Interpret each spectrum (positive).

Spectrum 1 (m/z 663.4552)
++++ over 50%:
495.263 / 551.327 [C34H48O4P+]
+++ 15 to 50%:
439.198 / 496.266 / 552.330 / 607.390 [C38H56O4P+ loss of C4H8]
++ 4 to 15%:
383.133 / 440.202 / 497.269 / 553.332 / 608.395 / 663.457 [C42H64O4P+ precursor]
Best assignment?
Putatively Tris(2,4-di-tert-butylphenyl)phosphate (C42H63O4P, [M+H]+): CC(C)(C)c1ccc(OP(=O)(Oc2ccc(C(C)(C)C)cc2C(C)(C)C)Oc2ccc(C(C)(C)C)cc2C(C)(C)C)c(C(C)(C)C)c1. Belongs to Organic acids and derivatives > Organic phosphoric acids and derivatives. Retention time: 500 s.

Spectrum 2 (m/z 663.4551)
++++ over 50%:
495.263 / 551.327 [C34H48O4P+]
+++ 15 to 50%:
439.198 / 496.266 / 552.332 / 607.392 [C38H56O4P+ loss of C4H8]
++ 4 to 15%:
383.131 / 440.203 / 497.270 / 553.331 / 608.396 / 663.456 [C42H64O4P+ precursor]
What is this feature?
[M+H]+, C42H63O4P, CC(C)(C)c1ccc(OP(=O)(Oc2ccc(C(C)(C)C)cc2C(C)(C)C)Oc2ccc(C(C)(C)C)cc2C(C)(C)C)c(C(C)(C)C)c1, Tris(2,4-di-tert-butylphenyl)phosphate [level 2]. Class: Organic acids and derivatives > Organic phosphoric acids and derivatives. Retention time: 498 s.

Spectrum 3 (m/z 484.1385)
++++ over 50%:
484.138 [C22H20F2N7O2S+ precursor]
+++ 15 to 50%:
304.066 [C13H11FN5OS+]
++ 4 to 15%:
174.028 / 175.032 / 333.065 [C17H8FN5O2+•] / 349.066 [C17H10FN6S+] / 466.125 [C22H18F2N7OS+ loss of H2O]
+ up to 4%:
202.031 / 305.069
What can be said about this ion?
The ion is best explained as C22H20F2N7O2S+. Retention time: 37 s.

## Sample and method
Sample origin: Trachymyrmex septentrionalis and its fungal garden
MS platform: impact HD
Sample: latitude and longitude as deposited: 34.92 N, 79.35 W; extract: dichloromethane:methanol 2:1; chamber: bottom; material: fungus garden
Study: Trachymyrmex septentrionalis fungus gardens - NJ2017-NC2019
Tags: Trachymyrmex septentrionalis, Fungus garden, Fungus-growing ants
